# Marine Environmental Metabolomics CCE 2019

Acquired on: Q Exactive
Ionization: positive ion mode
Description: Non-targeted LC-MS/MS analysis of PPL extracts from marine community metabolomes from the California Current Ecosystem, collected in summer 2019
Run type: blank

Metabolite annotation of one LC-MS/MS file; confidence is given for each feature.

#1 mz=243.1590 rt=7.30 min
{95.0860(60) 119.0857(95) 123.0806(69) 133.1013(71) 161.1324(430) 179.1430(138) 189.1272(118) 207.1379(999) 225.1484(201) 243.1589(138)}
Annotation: C13H23O4+; most likely C13H22O4 as [M+H]+. No structure assigned. Estimated probability 0.92.
Assigned peaks: 95.0860: C7H11+ | 119.0857: C9H11+ | 123.0806: C8H11O+ | 133.1013: C10H13+ | 161.1324: C12H17+ (loss of CH6O4) | 179.1430: C12H19O+ (loss of CH2O2 + H2O) | 189.1272: C13H17O+ (loss of 3 H2O) | 207.1379: C13H19O2+ (loss of 2 H2O) | 225.1484: C13H21O3+ (loss of H2O) | 243.1589: precursor

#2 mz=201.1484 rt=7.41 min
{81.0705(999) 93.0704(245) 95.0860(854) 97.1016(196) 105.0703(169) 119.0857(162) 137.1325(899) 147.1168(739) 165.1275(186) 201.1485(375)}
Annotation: C11H21O3+; most likely C11H20O3 as [M+H]+. No structure assigned. Estimated probability 0.88.
Ranked candidates for C11H20O3 [M+H]+: 9-acetyl pelargonic acid, CC(=O)CCCCCCCCC(=O)O 0.21 | something else 0.79
Assigned peaks: 81.0705: C6H9+ | 93.0704: C7H9+ | 95.0860: C7H11+ | 97.1016: C7H13+ | 105.0703: C8H9+ (loss of C3H12O3) | 119.0857: C9H11+ (loss of C2H10O3) | 137.1325: C10H17+ (loss of CH2O2 + H2O) | 147.1168: C11H15+ (loss of 3 H2O) | 165.1275: C11H17O+ (loss of 2 H2O) | 201.1485: precursor

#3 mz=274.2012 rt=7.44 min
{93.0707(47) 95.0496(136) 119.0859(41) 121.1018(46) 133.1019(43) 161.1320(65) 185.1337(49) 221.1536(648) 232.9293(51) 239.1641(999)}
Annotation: C14H28NO4+; most likely C14H24O4 as [M+NH4]+. No structure assigned. Estimated probability 0.99.
Assigned peaks: 93.0707: C7H9+ | 95.0496: C6H7O+ | 119.0859: C9H11+ | 121.1018: C9H13+ | 133.1019: C10H13+ | 161.1320: C12H17+ | 185.1337: C14H17+ (loss of H11NO4) | 221.1536: C14H21O2+ (loss of 2 H2O + NH3) | 239.1641: C14H23O3+ (loss of H2O + NH3)

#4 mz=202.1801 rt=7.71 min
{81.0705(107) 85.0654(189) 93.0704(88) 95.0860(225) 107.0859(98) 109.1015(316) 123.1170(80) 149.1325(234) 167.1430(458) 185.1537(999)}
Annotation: Composition C11H24NO2+; not identified further. Estimated probability 1.00.
Assigned peaks: 81.0705: C6H9+ | 85.0654: C5H9O+ | 93.0704: C7H9+ | 95.0860: C7H11+ | 107.0859: C8H11+ (loss of C3H13NO2) | 109.1015: C8H13+ (loss of C3H11NO2) | 123.1170: C9H15+ (loss of C2H9NO2) | 149.1325: C11H17+ (loss of 2 H2O + NH3) | 167.1430: C11H19O+ (loss of H2O + NH3) | 185.1537: C11H21O2+ (loss of NH3)

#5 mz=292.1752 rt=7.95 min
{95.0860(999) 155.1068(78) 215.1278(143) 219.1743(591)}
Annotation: C13H26NO6+; most likely C13H22O6 as [M+NH4]+. No structure assigned. Likely class: Carboxylic acids and derivatives. Estimated probability 0.96.
Assigned peaks: 95.0860: C7H11+ | 155.1068: C9H15O2+ | 215.1278: C11H19O4+ (loss of C2H7NO2)

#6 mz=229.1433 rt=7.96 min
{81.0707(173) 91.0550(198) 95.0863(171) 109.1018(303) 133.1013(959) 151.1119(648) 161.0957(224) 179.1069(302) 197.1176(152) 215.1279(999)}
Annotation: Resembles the [M+H]+ spectrum of 10-Methoxy-10-oxodecanoic acid (COC(=O)CCCCCCCCC(=O)O, m/z 217.1434); the precursor differs by +C. 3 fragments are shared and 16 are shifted. That gives C12H20O4 ([M+H]+). The formula is firmer than the structure.
Assigned peaks: 81.0707: C6H9+ | 91.0550: C7H7+ | 95.0863: C7H11+ | 109.1018: C8H13+ | 133.1013: C10H13+ (loss of C2H8O4) | 151.1119: C10H15O+ (loss of C2H6O3) | 161.0957: C11H13O+ (loss of CH8O3) | 179.1069: C11H15O2+ (loss of CH6O2) | 197.1176: C11H17O3+ (loss of CH4O) | 215.1279: C11H19O4+ (loss of CH2)

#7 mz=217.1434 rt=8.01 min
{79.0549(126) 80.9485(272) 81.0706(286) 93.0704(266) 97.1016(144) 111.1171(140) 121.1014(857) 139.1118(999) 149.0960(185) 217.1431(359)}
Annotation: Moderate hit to 10-Methoxy-10-oxodecanoic acid, COC(=O)CCCCCCCCC(=O)O; C11H20O4 as [M+H]+. The formula is firmer than the structure. In shorthand, FA 10:1;O2 methyl ester. Belongs to Organic acids and derivatives / Hydroxy acids and derivatives.
Assigned peaks: 79.0549: C6H7+ | 81.0706: C6H9+ | 93.0704: C7H9+ | 97.1016: C7H13+ | 111.1171: C8H15+ | 121.1014: C9H13+ (loss of C2H8O4) | 139.1118: C9H15O+ (loss of C2H6O3) | 149.0960: C10H13O+ (loss of CH8O3) | 217.1431: precursor

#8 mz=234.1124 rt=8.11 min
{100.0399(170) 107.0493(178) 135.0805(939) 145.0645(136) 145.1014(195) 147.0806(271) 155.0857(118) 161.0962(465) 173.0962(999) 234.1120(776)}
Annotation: Composition C13H16NO3+; not identified further. Estimated probability 1.00.
Assigned peaks: 100.0399: C4H6NO2+ | 107.0493: C7H7O+ | 135.0805: C9H11O+ (loss of C4H5NO2) | 145.0645: C10H9O+ (loss of C3H7NO2) | 145.1014: C11H13+ (loss of C2H3NO3) | 147.0806: C10H11O+ (loss of C3H5NO2) | 155.0857: C12H11+ (loss of CH5NO3) | 161.0962: C11H13O+ (loss of C2H3NO2) | 173.0962: C12H13O+ (loss of CH3NO2) | 234.1120: precursor

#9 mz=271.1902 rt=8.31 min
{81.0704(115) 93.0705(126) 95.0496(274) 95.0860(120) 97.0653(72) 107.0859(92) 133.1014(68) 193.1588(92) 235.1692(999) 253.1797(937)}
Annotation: Composition C15H27O4+; not identified further. Estimated probability 1.00.
Assigned peaks: 81.0704: C6H9+ | 93.0705: C7H9+ | 95.0496: C6H7O+ | 95.0860: C7H11+ | 97.0653: C6H9O+ | 107.0859: C8H11+ | 133.1014: C10H13+ | 193.1588: C13H21O+ (loss of C2H6O3) | 235.1692: C15H23O2+ (loss of 2 H2O) | 253.1797: C15H25O3+ (loss of H2O)

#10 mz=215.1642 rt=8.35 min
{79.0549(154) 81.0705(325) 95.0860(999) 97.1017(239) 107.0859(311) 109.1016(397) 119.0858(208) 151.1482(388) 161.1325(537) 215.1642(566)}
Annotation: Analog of 3-Hydroxydecanoic acid (CCCCCCCC(O)CC(=O)O); mass difference +26.0157, +C2H2. 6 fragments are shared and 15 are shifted. So [M+H]+ of C12H22O3. Most simply C2H2 more (two carbons and a double bond), position undetermined. The scaffold is a hypothesis.
Assigned peaks: 79.0549: C6H7+ | 81.0705: C6H9+ | 95.0860: C7H11+ | 97.1017: C7H13+ | 107.0859: C8H11+ | 109.1016: C8H13+ | 119.0858: C9H11+ (loss of C3H12O3) | 161.1325: C12H17+ (loss of 3 H2O) | 215.1642: precursor

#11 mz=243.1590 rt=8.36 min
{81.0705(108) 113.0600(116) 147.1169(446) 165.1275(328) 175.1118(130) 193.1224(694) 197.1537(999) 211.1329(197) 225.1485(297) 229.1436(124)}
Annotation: Level 3: related to the [M+H]+ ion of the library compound, CCCCCCC1OC23OC1CCC2CCC(O)C3O, with -C3H6 (-42.0470 Da). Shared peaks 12, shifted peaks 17. That gives C13H22O4 ([M+H]+). Treat the relationship as a lead only.
Assigned peaks: 81.0705: C6H9+ | 113.0600: C6H9O2+ | 147.1169: C11H15+ (loss of C2H8O4) | 165.1275: C11H17O+ (loss of C2H6O3) | 175.1118: C12H15O+ (loss of CH8O3) | 193.1224: C12H17O2+ (loss of CH6O2) | 197.1537: C12H21O2+ (loss of CH2O2) | 211.1329: C12H19O3+ (loss of CH4O) | 225.1485: C13H21O3+ (loss of H2O)

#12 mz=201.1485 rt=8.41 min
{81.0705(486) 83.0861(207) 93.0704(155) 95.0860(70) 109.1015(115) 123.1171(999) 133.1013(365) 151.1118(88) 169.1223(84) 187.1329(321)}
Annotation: C11H21O3+; most likely C11H20O3 as [M+H]+. No structure assigned. Estimated probability 0.99.
Ranked candidates for C11H20O3 [M+H]+: Methyl 9-oxodecanoate, COC(=O)CCCCCCCC(C)=O 0.43 | methyl (2S,4S,6R)-2,4,6-trimethyl-7-oxoheptanoate, COC(=O)C(C)CC(C)CC(C)C=O 0.05 | something else 0.52
Assigned peaks: 81.0705: C6H9+ | 83.0861: C6H11+ | 93.0704: C7H9+ | 95.0860: C7H11+ | 109.1015: C8H13+ (loss of C3H8O3) | 123.1171: C9H15+ (loss of C2H6O3) | 133.1013: C10H13+ (loss of CH8O3) | 151.1118: C10H15O+ (loss of CH6O2) | 169.1223: C10H17O2+ (loss of CH4O) | 187.1329: C10H19O3+ (loss of CH2)
